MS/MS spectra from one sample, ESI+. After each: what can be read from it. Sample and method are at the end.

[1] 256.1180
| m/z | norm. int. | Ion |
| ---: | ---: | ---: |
| 52.9851 | 47 |  |
| 58.9855 | 42 |  |
| 67.0405 | 44 |  |
| 70.0656 | 56 | C4H8N+ (C8H10O5 lost) |
| 72.0813 | 56 | C4H10N+ (C8H8O5 lost) |
| 84.0810 | 115 | C5H10N+ (C7H8O5 lost) |
| 140.0685 | 81 |  |
| 192.1019 | 399 | C11H14NO2+ (CH2O2 + H2O lost) |
| 232.9290 | 61 |  |
| 238.1078 | 999 | C12H16NO4+ (H2O lost) |
| 256.1182 | 273 | C12H18NO5+ (precursor) |
ID: Best ion formula, uncertain: C12H18NO5+. RT 1.4 min.

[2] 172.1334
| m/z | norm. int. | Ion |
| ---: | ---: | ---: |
| 56.0500 | 393 | C3H6N+ (C6H12O2 lost) |
| 67.0546 | 160 | C5H7+ (C4H11NO2 lost) |
| 69.0702 | 170 | C5H9+ (C4H9NO2 lost) |
| 70.0654 | 68 | C4H8N+ (C5H10O2 lost) |
| 72.0448 | 64 | C3H6NO+ (C6H12O lost) |
| 72.0811 | 95 | C4H10N+ (C5H8O2 lost) |
| 89.0709 | 78 |  |
| 91.0541 | 66 | C7H7+ (C2H11NO2 lost) |
| 93.0700 | 68 | C7H9+ (C2H9NO2 lost) |
| 95.0856 | 136 | C7H11+ (C2H7NO2 lost) |
| 109.1013 | 446 | C8H13+ (CH5NO2 lost) |
| 119.0855 | 105 | C9H11+ (2 H2O + NH3 lost) |
| 130.9663 | 115 |  |
| 136.1122 | 65 | C9H14N+ (2 H2O lost) |
| 137.0963 | 130 | C9H13O+ (H2O + NH3 lost) |
| 148.9771 | 212 |  |
| 154.1227 | 999 | C9H16NO+ (H2O lost) |
| 172.1331 | 300 | C9H18NO2+ (precursor) |
ID: C9H18NO2+; most likely C9H17NO2 as [M+H]+. No structure assigned. RT 1.1 min.

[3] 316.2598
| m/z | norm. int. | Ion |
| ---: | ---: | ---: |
| 70.0654 | 259 | C4H8N+ |
| 72.0811 | 633 | C4H10N+ |
| 84.0809 | 232 | C5H10N+ |
| 86.0966 | 211 | C5H12N+ |
| 129.1024 | 117 | C6H13N2O+ (C10H21NO2 lost) |
| 130.0860 | 36 |  |
| 144.1134 | 35 |  |
| 151.0632 | 45 |  |
| 157.0971 | 60 | C7H13N2O2+ (C9H21NO lost) |
| 164.0714 | 30 |  |
| 185.0929 | 63 |  |
| 189.1124 | 39 |  |
| 228.1595 | 999 | C12H22NO3+ (C4H12N2 lost) |
| 229.1588 | 49 |  |
| 245.1859 | 102 | C12H25N2O3+ (C4H9N lost) |
| 298.2011 | 37 |  |
| 299.2319 | 361 | C16H31N2O3+ (NH3 lost) |
| 316.2599 | 506 | C16H34N3O3+ (precursor) |
ID: C16H34N3O3+; most likely C16H33N3O3 as [M+H]+. No structure assigned. RT 1.0 min.
Structure candidates for C16H33N3O3 [M+H]+, most likely first: NCCCCNCCCNC(=O)CCCCCCCC(=O)O (in silico): 0.14; NCCCNCCCCNC(=O)CCCCCCCC(=O)O (in silico): 0.06; none of these: 0.80

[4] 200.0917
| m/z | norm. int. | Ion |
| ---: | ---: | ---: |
| 70.0654 | 193 | C4H8N+ (C5H6O4 lost) |
| 72.0811 | 897 | C4H10N+ (C5H4O4 lost) |
| 74.0967 | 228 |  |
| 82.0655 | 62 | C5H8N+ (C4H6O4 lost) |
| 84.0809 | 220 | C5H10N+ (C4H4O4 lost) |
| 86.0965 | 830 | C5H12N+ (C4H2O4 lost) |
| 87.1001 | 65 |  |
| 98.0602 | 318 | C5H8NO+ (C4H6O3 lost) |
| 100.0756 | 68 | C5H10NO+ (C4H4O3 lost) |
| 126.0914 | 231 | C7H12NO+ (C2H2O3 lost) |
| 136.0751 | 55 | C8H10NO+ (CH2O2 + H2O lost) |
| 154.0862 | 999 | C8H12NO2+ (CH2O2 lost) |
| 154.1226 | 240 |  |
| 155.9746 | 67 |  |
| 177.9568 | 66 |  |
| 181.1340 | 190 |  |
| 182.1170 | 62 |  |
| 200.0908 | 151 | C9H14NO4+ (precursor) |
ID: C9H14NO4+; most likely C9H13NO4 as [M+H]+. No structure assigned. RT 0.9 min.
Structure candidates for C9H13NO4 [M+H]+, most likely first: 1-(2-oxobutanoyl)pyrrolidine-2-carboxylic acid, CCC(=O)C(=O)N1CCCC1C(=O)O: 0.30; none of these: 0.70

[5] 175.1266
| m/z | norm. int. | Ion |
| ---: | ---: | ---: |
| 70.0656 | 81 | C4H8N+ (C4H11NS lost) |
| 72.0812 | 53 | C4H10N+ (C4H9NS lost) |
| 75.0266 | 999 | C3H7S+ (C5H12N2 lost) |
| 84.0810 | 51 | C5H10N+ (C3H9NS lost) |
| 91.0544 | 27 |  |
| 116.0706 | 31 |  |
| 158.0598 | 23 |  |
| 175.1270 | 251 | C8H19N2S+ (precursor) |
ID: C8H19N2S+; most likely C8H18N2S as [M+H]+. No structure assigned. RT 1.1 min.

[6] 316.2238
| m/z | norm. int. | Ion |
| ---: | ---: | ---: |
| 55.0549 | 28 |  |
| 69.0703 | 24 |  |
| 70.0656 | 100 | C4H8N+ |
| 72.0809 | 61 | C4H10N+ |
| 84.0810 | 82 | C5H10N+ |
| 86.0966 | 999 | C5H12N+ |
| 101.0599 | 104 | C5H9O2+ |
| 116.0706 | 27 |  |
| 129.1023 | 70 | C6H13N2O+ (C9H17NO3 lost) |
| 185.0834 | 39 |  |
| 199.1804 | 297 | C11H23N2O+ (C4H7NO3 lost) |
| 203.1394 | 37 |  |
| 216.1026 | 194 |  |
| 227.1765 | 77 | C12H23N2O2+ (C3H7NO2 lost) |
| 229.1552 | 26 |  |
| 285.1362 | 87 |  |
| 299.1029 | 29 |  |
| 299.2320 | 32 |  |
ID: C15H30N3O4+; most likely C15H29N3O4 as [M+H]+. No structure assigned. RT 1.3 min.

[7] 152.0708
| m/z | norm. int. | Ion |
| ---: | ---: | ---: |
| 70.9421 | 53 |  |
| 79.0545 | 51 | C6H7+ (C2H3NO2 lost) |
| 80.0497 | 999 | C5H6N+ (C3H4O2 lost) |
| 97.0762 | 49 |  |
| 106.0652 | 637 | C7H8N+ (CH2O2 lost) |
| 107.0855 | 43 |  |
| 108.0443 | 118 | C6H6NO+ (C2H4O lost) |
| 109.0888 | 52 |  |
| 110.0966 | 25 |  |
| 111.9683 | 67 |  |
| 121.0889 | 25 |  |
| 122.0966 | 77 |  |
| 123.0917 | 41 |  |
| 124.0759 | 197 | C7H10NO+ (CO lost) |
| 124.0996 | 53 |  |
| 134.0600 | 85 | C8H8NO+ (H2O lost) |
| 134.0965 | 193 |  |
| 152.0707 | 425 | C8H10NO2+ (precursor) |
ID: Composition C8H10NO2+; not identified further. RT 1.2 min.
Structure candidates, most likely first: 1-(2-hydroxyethyl)-5-(hydroxymethyl)pyrrole-2-carbaldehyde, O=Cc1ccc(CO)n1CCO as [M+H-H2O]+: 0.22; Microindolinone A, O=C1c2cc[nH]c2CCC1O as [M+H]+: 0.03; none of these: 0.75

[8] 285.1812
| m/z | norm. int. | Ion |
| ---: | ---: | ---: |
| 67.0545 | 45 | C5H7+ |
| 70.0656 | 223 | C4H8N+ |
| 72.0812 | 111 | C4H10N+ |
| 84.0809 | 357 | C5H10N+ |
| 86.0966 | 292 | C5H12N+ (C9H13NO4 lost) |
| 98.0605 | 54 | C5H8NO+ (C9H17NO3 lost) |
| 110.8431 | 41 |  |
| 116.0708 | 105 | C5H10NO2+ (C9H15NO2 lost) |
| 123.0551 | 65 | C6H7N2O+ (C8H18O3 lost) |
| 126.0915 | 830 | C7H12NO+ (C7H13NO3 lost) |
| 173.0928 | 68 | C7H13N2O3+ (C7H12O lost) |
| 239.1764 | 259 | C13H23N2O2+ (CH2O2 lost) |
| 253.1557 | 72 | C13H21N2O3+ (CH4O lost) |
| 267.1713 | 62 | C14H23N2O3+ (H2O lost) |
| 285.1817 | 999 | C14H25N2O4+ (precursor) |
ID: C14H25N2O4+; most likely C14H24N2O4 as [M+H]+. No structure assigned. Likely class: Carboxylic acids and derivatives. RT 1.1 min.
Structure candidates for C14H24N2O4 [M+H]+, most likely first: CCC(C)C(NC(=O)C1CCCN(C(C)=O)C1)C(=O)O: 0.14; none of these: 0.86

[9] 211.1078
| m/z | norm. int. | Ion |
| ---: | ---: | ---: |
| 69.0701 | 28 |  |
| 70.0655 | 106 | C4H8N+ (C6H7NO3 lost) |
| 80.0496 | 44 | C5H6N+ (C5H9NO3 lost) |
| 84.0807 | 66 | C5H10N+ (C5H5NO3 lost) |
| 85.0397 | 358 | C3H5N2O+ (C7H10O2 lost) |
| 86.0963 | 67 | C5H12N+ (C5H3NO3 lost) |
| 89.0418 | 64 |  |
| 113.0345 | 604 | C4H5N2O2+ (C6H10O lost) |
| 113.1072 | 440 | C6H13N2+ (C4H2O3 lost) |
| 116.0708 | 27 |  |
| 118.0649 | 28 |  |
| 141.1022 | 999 | C7H13N2O+ (C3H2O2 lost) |
| 142.1055 | 28 |  |
| 151.1230 | 124 |  |
| 169.0972 | 523 | C8H13N2O2+ (C2H2O lost) |
| 184.0968 | 584 | C9H14NO3+ (HCN lost) |
| 193.1336 | 213 |  |
| 211.1082 | 359 | C10H15N2O3+ (precursor) |
ID: Composition C10H15N2O3+; not identified further. RT 1.1 min.

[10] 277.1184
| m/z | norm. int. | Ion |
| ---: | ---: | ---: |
| 70.0654 | 124 | C4H8N+ |
| 84.0811 | 127 | C5H10N+ (C9H7NO4 lost) |
| 85.0285 | 92 | C4H5O2+ (C10H12N2O2 lost) |
| 86.0965 | 101 | C5H12N+ (C9H5NO4 lost) |
| 120.0807 | 153 | C8H10N+ (C6H7NO4 lost) |
| 129.1019 | 68 | C6H13N2O+ (C8H4O3 lost) |
| 130.0660 | 73 | C9H8N+ (C5H9NO4 lost) |
| 130.8507 | 59 |  |
| 136.0757 | 71 | C8H10NO+ (C6H7NO3 lost) |
| 146.0601 | 73 | C9H8NO+ (C5H9NO3 lost) |
| 147.0918 | 382 | C9H11N2+ (C5H6O4 lost) |
| 149.0720 | 73 |  |
| 186.0915 | 242 | C12H12NO+ (C2H5NO3 lost) |
| 188.0702 | 78 | C11H10NO2+ (C3H7NO2 lost) |
| 211.7804 | 63 |  |
| 232.0962 | 71 | C13H14NO3+ (CH3NO lost) |
| 259.1058 | 80 |  |
| 277.1186 | 999 | C14H17N2O4+ (precursor) |
ID: Composition C14H17N2O4+; not identified further. Likely class: Carboxylic acids and derivatives. RT 1.4 min.
Structure candidates for C14H18N2O5 [M+H-H2O]+, most likely first: Glutamylphenylalanine, NC(CCC(=O)NC(Cc1ccccc1)C(=O)O)C(=O)O: 0.27; none of these: 0.73

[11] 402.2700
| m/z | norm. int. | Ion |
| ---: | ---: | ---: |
| 70.0653 | 66 | C4H8N+ |
| 72.0812 | 229 | C4H10N+ |
| 74.0594 | 49 | C3H8NO+ |
| 84.0809 | 209 | C5H10N+ |
| 86.0966 | 999 | C5H12N+ |
| 115.0866 | 54 | C5H11N2O+ |
| 116.0707 | 92 | C5H10NO2+ |
| 129.1022 | 224 | C6H13N2O+ |
| 130.0861 | 63 | C6H12NO2+ |
| 159.0770 | 211 | C6H11N2O3+ |
| 176.1030 | 94 | C6H14N3O3+ |
| 199.1804 | 232 | C11H23N2O+ |
| 207.8058 | 49 |  |
| 209.0929 | 58 | C10H13N2O3+ (C8H23N3O2 lost) |
| 227.1756 | 78 | C12H23N2O2+ (C6H13N3O3 lost) |
| 271.9687 | 50 |  |
| 272.1623 | 101 |  |
ID: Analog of leucylisoleucylarginine (CCC(C)C(NC(=O)C(N)CC(C)C)C(=O)NC(CCCN=C(N)N)C(=O)O); mass difference +0.9840, +O -HN. That gives C18H35N5O5 ([M+H]+). The link is tentative. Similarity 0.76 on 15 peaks. RT 1.0 min.

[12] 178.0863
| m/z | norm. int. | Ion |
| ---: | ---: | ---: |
| 56.9652 | 14 |  |
| 58.0656 | 15 |  |
| 88.0213 | 18 |  |
| 90.9482 | 12 |  |
| 91.0541 | 23 | C7H7+ (C3H5NO2 lost) |
| 105.0697 | 48 | C8H9+ (C2H3NO2 lost) |
| 119.0491 | 113 | C8H7O+ (C2H5NO lost) |
| 120.0444 | 15 |  |
| 120.0805 | 16 |  |
| 128.8549 | 13 |  |
| 132.0808 | 555 | C9H10N+ (CH2O2 lost) |
| 133.0997 | 16 |  |
| 136.0396 | 13 |  |
| 136.0757 | 93 | C8H10NO+ (C2H2O lost) |
| 150.0549 | 13 |  |
| 155.9746 | 14 |  |
| 160.0758 | 158 | C10H10NO+ (H2O lost) |
| 178.0861 | 999 | C10H12NO2+ (precursor) |
ID: C10H12NO2+; most likely C10H11NO2 as [M+H]+. No structure assigned. RT 1.1 min.
Structure candidates for C10H11NO2 [M+H]+, most likely first: 1,2,3,4-Tetrahydroisoquinoline-3-carboxylic acid, O=C(O)C1Cc2ccccc2CN1: 0.35; [(3S)-1,2,3,4-tetrahydroisoquinolin-3-yl] formate, O=COC1Cc2ccccc2CN1: 0.03; none of these: 0.62

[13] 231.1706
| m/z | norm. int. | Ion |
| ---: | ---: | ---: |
| 55.0548 | 59 | C4H7+ (C7H16N2O3 lost) |
| 56.0500 | 41 | C3H6N+ (C8H17NO3 lost) |
| 70.0654 | 87 | C4H8N+ (C7H15NO3 lost) |
| 72.0811 | 999 | C4H10N+ (C7H13NO3 lost) |
| 73.0844 | 25 |  |
| 86.0966 | 233 | C5H12N+ (C6H11NO3 lost) |
| 100.0758 | 169 | C5H10NO+ (C6H13NO2 lost) |
| 116.0709 | 35 |  |
| 117.0742 | 23 |  |
| 132.1019 | 100 | C6H14NO2+ (C5H9NO lost) |
| 168.1384 | 148 | C10H18NO+ (CH5NO2 lost) |
| 212.0922 | 23 |  |
| 214.1438 | 396 | C11H20NO3+ (NH3 lost) |
| 231.1702 | 95 | C11H23N2O3+ (precursor) |
ID: C11H23N2O3+; most likely C11H22N2O3 as [M+H]+. No structure assigned. Likely class: Carboxylic acids and derivatives. RT 1.2 min.
Structure candidates for C11H22N2O3 [M+H]+, most likely first: Valylleucine, CC(C)CC(NC(=O)C(N)C(C)C)C(=O)O: 0.15; ValylIsoleucine, CCC(C)C(NC(=O)C(N)C(C)C)C(=O)O: 0.09; none of these: 0.76

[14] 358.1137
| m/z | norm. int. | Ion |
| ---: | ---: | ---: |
| 60.0448 | 140 | C2H6NO+ |
| 70.0655 | 338 | C4H8N+ |
| 84.0809 | 195 | C5H10N+ |
| 86.0966 | 308 | C5H12N+ |
| 116.0705 | 103 | C5H10NO2+ |
| 122.0602 | 124 | C7H8NO+ |
| 129.1022 | 467 |  |
| 132.0444 | 107 | C8H6NO+ |
| 134.0599 | 165 | C8H8NO+ |
| 136.0393 | 109 | C7H6NO2+ |
| 150.0547 | 215 | C8H8NO2+ |
| 151.0390 | 744 | C8H7O3+ |
| 178.0496 | 225 | C9H8NO3+ (C6H12O6 lost) |
| 179.0340 | 999 | C9H7O4+ (C6H13NO5 lost) |
| 182.0454 | 190 | C8H8NO4+ (C7H12O5 lost) |
| 196.0607 | 264 | C9H10NO4+ (C6H10O5 lost) |
| 238.0701 | 185 | C11H12NO5+ (C4H8O4 lost) |
| 245.1134 | 267 |  |
ID: Composition C15H20NO9+; not identified further. Likely class: Carboxylic acids and derivatives. RT 0.9 min.

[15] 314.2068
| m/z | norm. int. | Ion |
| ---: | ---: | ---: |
| 70.0654 | 997 | C4H8N+ |
| 72.0812 | 458 | C4H10N+ |
| 84.0448 | 64 | C4H6NO+ |
| 84.0810 | 396 | C5H10N+ |
| 86.0968 | 137 | C5H12N+ |
| 110.0713 | 441 | C5H8N3+ |
| 116.0708 | 138 | C5H10NO2+ (C10H18N2O2 lost) |
| 123.0444 | 94 | C7H7O2+ (C8H21N3O2 lost) |
| 129.1031 | 65 | C6H13N2O+ (C9H15NO3 lost) |
| 145.1817 | 60 |  |
| 152.1442 | 137 | C10H18N+ (C5H10N2O4 lost) |
| 156.0782 | 74 |  |
| 169.1333 | 111 | C9H17N2O+ (C6H11NO3 lost) |
| 197.1296 | 118 |  |
| 215.1394 | 920 | C10H19N2O3+ (C5H9NO lost) |
| 260.7356 | 64 |  |
| 268.2019 | 77 | C14H26N3O2+ (CH2O2 lost) |
| 314.2076 | 999 | C15H28N3O4+ (precursor) |
ID: C15H28N3O4+; most likely C15H27N3O4 as [M+H]+. No structure assigned. RT 1.1 min.
Structure candidates for C15H27N3O4 [M+H]+, most likely first: Val-Pro-Val, CC(C)C(N)C(=O)N1CCCC1C(=O)NC(C(=O)O)C(C)C: 0.22; Pro-Val-Val, CC(C)C(NC(=O)C(NC(=O)C1CCCN1)C(C)C)C(=O)O: 0.08; Val-Val-Pro, CC(C)C(N)C(=O)NC(C(=O)N1CCCC1C(=O)O)C(C)C: 0.06; none of these: 0.64

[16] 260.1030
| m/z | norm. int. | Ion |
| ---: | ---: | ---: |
| 57.0704 | 64 | C4H9+ |
| 70.0656 | 100 | C4H8N+ (C9H6N2O3 lost) |
| 84.0810 | 437 | C5H10N+ (C8H4N2O3 lost) |
| 86.0966 | 230 |  |
| 98.0601 | 54 | C5H8NO+ (C8H6N2O2 lost) |
| 113.0708 | 77 | C5H9N2O+ (C8H5NO2 lost) |
| 120.0445 | 607 | C7H6NO+ (C6H8N2O2 lost) |
| 129.1019 | 176 |  |
| 130.0866 | 91 |  |
| 141.0659 | 999 | C6H9N2O2+ (C7H5NO lost) |
| 147.1129 | 190 |  |
| 158.0602 | 54 | C10H8NO+ (C3H6N2O2 lost) |
| 158.0822 | 89 |  |
| 224.1297 | 60 |  |
| 232.1087 | 399 | C12H14N3O2+ (CO lost) |
| 260.1032 | 605 | C13H14N3O3+ (precursor) |
ID: Level 4: C13H13N3O3 | [M+H]+. RT 1.4 min.

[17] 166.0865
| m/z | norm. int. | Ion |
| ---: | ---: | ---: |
| 84.9599 | 158 |  |
| 93.0701 | 22 |  |
| 102.9703 | 30 |  |
| 103.0543 | 37 |  |
| 107.0495 | 21 |  |
| 120.0808 | 999 | C8H10N+ (CH2O2 lost) |
| 121.0843 | 46 |  |
| 131.0493 | 27 |  |
| 139.0865 | 26 |  |
| 142.9672 | 149 |  |
| 148.1121 | 21 |  |
| 166.0862 | 77 | C9H12NO2+ (precursor) |
ID: Composition C9H12NO2+; not identified further. Likely class: Carboxylic acids and derivatives. RT 1.0 min.

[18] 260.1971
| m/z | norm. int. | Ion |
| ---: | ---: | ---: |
| 70.0656 | 52 |  |
| 84.0447 | 50 |  |
| 84.0810 | 999 | C5H10N+ (C7H16N2O3 lost) |
| 86.0962 | 224 | C5H12N+ (C7H14N2O3 lost) |
| 100.0755 | 106 |  |
| 129.1025 | 250 | C6H13N2O+ (C6H13NO2 lost) |
| 130.0863 | 131 | C6H12NO2+ (C6H14N2O lost) |
| 132.1024 | 59 | C6H14NO2+ (C6H12N2O lost) |
| 147.1129 | 192 | C6H15N2O2+ (C6H11NO lost) |
| 158.0815 | 33 |  |
| 178.1226 | 37 |  |
| 188.1078 | 49 |  |
| 196.1334 | 39 |  |
| 197.1289 | 128 |  |
| 206.1172 | 139 |  |
| 224.1281 | 220 |  |
| 243.1704 | 125 | C12H23N2O3+ (NH3 lost) |
| 260.1964 | 160 | C12H26N3O3+ (precursor) |
ID: Formula C12H25N3O3, ion [M+H]+. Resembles H-Lys-Leu-OH (CC(C)CC(NC(=O)C(N)CCCCN)C(=O)O) but not peak for peak; possibly an isomer. The isomer Lysyl-Isoleucine (CCC(C)C(NC(=O)C(N)CCCCN)C(=O)O) fits about as well. Compound class: Carboxylic acids and derivatives. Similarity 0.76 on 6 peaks. RT 1.3 min.

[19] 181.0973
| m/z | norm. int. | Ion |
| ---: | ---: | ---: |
| 56.9654 | 20 |  |
| 79.0546 | 18 | C6H7+ (C3H6N2O2 lost) |
| 84.0808 | 23 | C5H10N+ (C4H3NO2 lost) |
| 108.0445 | 60 | C6H6NO+ (C3H7NO lost) |
| 119.0492 | 22 | C8H7O+ (CH6N2O lost) |
| 121.0654 | 20 | C8H9O+ (CH4N2O lost) |
| 123.0445 | 55 | C7H7O2+ (C2H6N2 lost) |
| 135.0809 | 26 |  |
| 135.0913 | 36 | C8H11N2+ (CH2O2 lost) |
| 136.0758 | 146 | C8H10NO+ (CH3NO lost) |
| 136.1123 | 24 |  |
| 139.9815 | 21 |  |
| 151.0867 | 274 | C8H11N2O+ (CH2O lost) |
| 152.0707 | 30 | C8H10NO2+ (CH3N lost) |
| 153.1391 | 19 |  |
| 163.0868 | 178 | C9H11N2O+ (H2O lost) |
| 164.1075 | 23 |  |
| 181.0974 | 999 | C9H13N2O2+ (precursor) |
ID: Composition C9H13N2O2+; not identified further. RT 1.2 min.

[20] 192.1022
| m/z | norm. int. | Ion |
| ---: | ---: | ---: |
| 84.0809 | 24 | C5H10N+ (C6H4O2 lost) |
| 91.0545 | 16 |  |
| 94.0655 | 14 |  |
| 118.0660 | 14 |  |
| 120.0808 | 63 | C8H10N+ (C3H4O2 lost) |
| 131.0730 | 32 |  |
| 131.0861 | 46 | C10H11+ (CH3NO2 lost) |
| 133.0647 | 20 | C9H9O+ (C2H5NO lost) |
| 134.0965 | 16 |  |
| 138.0553 | 18 |  |
| 144.0801 | 20 |  |
| 145.1009 | 18 |  |
| 146.0601 | 24 | C9H8NO+ (C2H6O lost) |
| 146.0965 | 506 | C10H12N+ (CH2O2 lost) |
| 148.1120 | 58 | C10H14N+ (CO2 lost) |
| 164.1069 | 61 | C10H14NO+ (CO lost) |
| 174.0904 | 17 |  |
| 192.1017 | 999 | C11H14NO2+ (precursor) |
ID: Composition C11H14NO2+; not identified further. RT 1.0 min.

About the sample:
Species: Mus musculus
MS platform: Q Exactive
Preparation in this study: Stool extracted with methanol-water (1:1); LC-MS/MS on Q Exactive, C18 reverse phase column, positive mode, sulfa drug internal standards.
This injection: material: stool; latitude and longitude as deposited: 42.06 N, 87.67 W; sleep: sleep deprivation; strain: C57BL/6N; extract: methanol-water (1:1); method: C18 reverse phase, positive mode, Q Exactive; treatment: MV; time: necropsy
Data set: ONR Primary - Stool
Accession: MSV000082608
